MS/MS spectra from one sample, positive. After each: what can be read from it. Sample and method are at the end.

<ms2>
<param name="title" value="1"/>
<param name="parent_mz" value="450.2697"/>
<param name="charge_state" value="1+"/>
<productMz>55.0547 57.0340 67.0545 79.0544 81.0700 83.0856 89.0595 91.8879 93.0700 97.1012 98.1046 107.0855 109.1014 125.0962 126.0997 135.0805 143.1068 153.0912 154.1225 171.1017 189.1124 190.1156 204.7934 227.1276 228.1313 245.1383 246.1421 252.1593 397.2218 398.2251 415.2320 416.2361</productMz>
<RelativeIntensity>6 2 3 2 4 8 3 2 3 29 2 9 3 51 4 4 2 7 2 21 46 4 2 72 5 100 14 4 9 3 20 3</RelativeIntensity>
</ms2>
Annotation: Tentative composition C21H40NO9+. Elutes at 4.0 min.
Fragment ions: 55.0547 = C4H7+ | 81.0700 = C6H9+ | 83.0856 = C6H11+ | 97.1012 = C7H13+ | 107.0855 = C8H11+ | 125.0962 = C8H13O+ | 135.0805 = C9H11O+ | 153.0912 = C9H13O2+ | 171.1017 = C9H15O3+ | 189.1124 = C9H17O4+ | 227.1276 = C12H19O4+ | 245.1383 = C12H21O5+ | 397.2218 = C21H33O7+ | 415.2320 = C21H35O8+

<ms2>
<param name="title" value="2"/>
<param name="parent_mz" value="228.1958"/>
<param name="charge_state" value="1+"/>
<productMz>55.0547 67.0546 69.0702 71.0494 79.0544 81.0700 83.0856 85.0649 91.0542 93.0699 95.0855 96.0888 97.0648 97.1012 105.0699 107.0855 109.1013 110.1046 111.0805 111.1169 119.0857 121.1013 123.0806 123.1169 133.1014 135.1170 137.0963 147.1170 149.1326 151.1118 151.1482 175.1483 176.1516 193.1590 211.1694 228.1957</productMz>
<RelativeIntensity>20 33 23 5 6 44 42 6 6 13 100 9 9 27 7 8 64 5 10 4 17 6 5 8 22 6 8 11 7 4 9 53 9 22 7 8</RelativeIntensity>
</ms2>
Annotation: Composition C13H26NO2+; not identified further. (p = 1.00). Elutes at 4.1 min.
Fragment ions: 55.0547 = C4H7+ | 67.0546 = C5H7+ | 69.0702 = C5H9+ | 71.0494 = C4H7O+ | 79.0544 = C6H7+ | 81.0700 = C6H9+ | 83.0856 = C6H11+ | 85.0649 = C5H9O+ | 91.0542 = C7H7+ | 93.0699 = C7H9+ | 95.0855 = C7H11+ | 97.0648 = C6H9O+ | 97.1012 = C7H13+ | 105.0699 = C8H9+ | 107.0855 = C8H11+ | 109.1013 = C8H13+ | 111.0805 = C7H11O+ | 111.1169 = C8H15+ | 119.0857 = C9H11+ | 121.1013 = C9H13+ | 123.0806 = C8H11O+ | 123.1169 = C9H15+ | 133.1014 = C10H13+ | 135.1170 = C10H15+ | 147.1170 = C11H15+ | 149.1326 = C11H17+ | 151.1482 = C11H19+ | 175.1483 = C13H19+ | 193.1590 = C13H21O+ | 211.1694 = C13H23O2+ | 228.1957 = C13H26NO2+ (precursor)

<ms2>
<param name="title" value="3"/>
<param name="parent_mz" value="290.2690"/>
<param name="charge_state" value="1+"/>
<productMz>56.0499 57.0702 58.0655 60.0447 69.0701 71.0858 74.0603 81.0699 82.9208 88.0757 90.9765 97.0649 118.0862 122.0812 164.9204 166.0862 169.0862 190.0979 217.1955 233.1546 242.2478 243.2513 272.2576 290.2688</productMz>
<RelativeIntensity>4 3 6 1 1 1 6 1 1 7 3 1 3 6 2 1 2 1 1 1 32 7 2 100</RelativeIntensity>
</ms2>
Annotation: Ion C16H36NO3+, likely [M+H]+ of C16H35NO3; structure open. Likely class: Organonitrogen compounds. (p = 0.76). Elutes at 4.3 min.
Possible structures for C16H35NO3 [M+H]+ (probability): N,N-bis(2-hydroxyethyl)dodecan-1-amine oxide, CCCCCCCCCCCC[N+]([O-])(CCO)CCO: 0.46 | other: 0.54
Fragment ions: 56.0499 = C3H6N+ | 57.0702 = C4H9+ | 58.0655 = C3H8N+ | 60.0447 = C2H6NO+ | 71.0858 = C5H11+ | 74.0603 = C3H8NO+ | 88.0757 = C4H10NO+ | 118.0862 = C5H12NO2+ | 122.0812 = C4H12NO3+ | 242.2478 = C15H32NO+ | 290.2688 = C16H36NO3+ (precursor)

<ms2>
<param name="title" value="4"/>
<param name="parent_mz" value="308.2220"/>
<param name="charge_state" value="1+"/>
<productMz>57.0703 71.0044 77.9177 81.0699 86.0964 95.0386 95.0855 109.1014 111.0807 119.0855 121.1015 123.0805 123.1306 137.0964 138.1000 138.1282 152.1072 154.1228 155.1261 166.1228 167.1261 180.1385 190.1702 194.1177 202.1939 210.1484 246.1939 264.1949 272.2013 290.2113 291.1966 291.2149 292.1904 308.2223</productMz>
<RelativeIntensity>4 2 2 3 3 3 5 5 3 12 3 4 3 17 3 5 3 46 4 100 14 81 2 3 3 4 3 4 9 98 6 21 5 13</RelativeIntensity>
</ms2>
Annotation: Composition C18H30NO3+; not identified further. Likely class: Azaspirodecane derivatives. (p = 1.00). Elutes at 4.3 min.
Fragment ions: 57.0703 = C4H9+ | 95.0855 = C7H11+ | 109.1014 = C8H13+ | 119.0855 = C9H11+ | 123.0805 = C8H11O+ | 137.0964 = C9H13O+ | 138.1282 = C9H16N+ | 154.1228 = C9H16NO+ | 166.1228 = C10H16NO+ | 180.1385 = C11H18NO+ | 272.2013 = C18H26NO+ | 290.2113 = C18H28NO2+ | 291.1966 = C18H27O3+ | 292.1904 = C17H26NO3+ | 308.2223 = C18H30NO3+ (precursor)

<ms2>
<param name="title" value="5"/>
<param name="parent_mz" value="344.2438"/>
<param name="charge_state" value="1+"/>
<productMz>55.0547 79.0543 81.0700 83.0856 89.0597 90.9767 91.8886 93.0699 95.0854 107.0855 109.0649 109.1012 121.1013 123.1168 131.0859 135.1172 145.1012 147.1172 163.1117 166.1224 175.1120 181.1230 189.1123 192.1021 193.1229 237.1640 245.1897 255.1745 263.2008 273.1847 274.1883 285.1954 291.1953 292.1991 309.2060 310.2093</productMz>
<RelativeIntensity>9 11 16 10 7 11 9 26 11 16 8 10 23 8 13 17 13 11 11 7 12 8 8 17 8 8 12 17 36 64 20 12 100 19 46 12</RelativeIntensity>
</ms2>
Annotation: Ion C18H34NO5+, likely [M+NH4]+ of C18H30O5; structure open. (p = 0.95). Elutes at 4.4 min.
Fragment ions: 55.0547 = C4H7+ | 79.0543 = C6H7+ | 81.0700 = C6H9+ | 83.0856 = C6H11+ | 93.0699 = C7H9+ | 95.0854 = C7H11+ | 107.0855 = C8H11+ | 109.0649 = C7H9O+ | 109.1012 = C8H13+ | 121.1013 = C9H13+ | 123.1168 = C9H15+ | 131.0859 = C10H11+ | 135.1172 = C10H15+ | 145.1012 = C11H13+ | 147.1172 = C11H15+ | 163.1117 = C11H15O+ | 166.1224 = C10H16NO+ | 175.1120 = C12H15O+ | 181.1230 = C11H17O2+ | 189.1123 = C9H17O4+ | 245.1897 = C17H25O+ | 255.1745 = C18H23O+ | 263.2008 = C17H27O2+ | 273.1847 = C18H25O2+ | 291.1953 = C18H27O3+ | 309.2060 = C18H29O4+

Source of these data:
Organism: Homo sapiens
Acquired on: Q Exactive
Preparation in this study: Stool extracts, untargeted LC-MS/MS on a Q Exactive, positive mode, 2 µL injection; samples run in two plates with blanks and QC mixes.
Material: stool
Clinical group: schizophrenia
Method: positive mode, Q Exactive
Project: Schizophrenia and aging study
MassIVE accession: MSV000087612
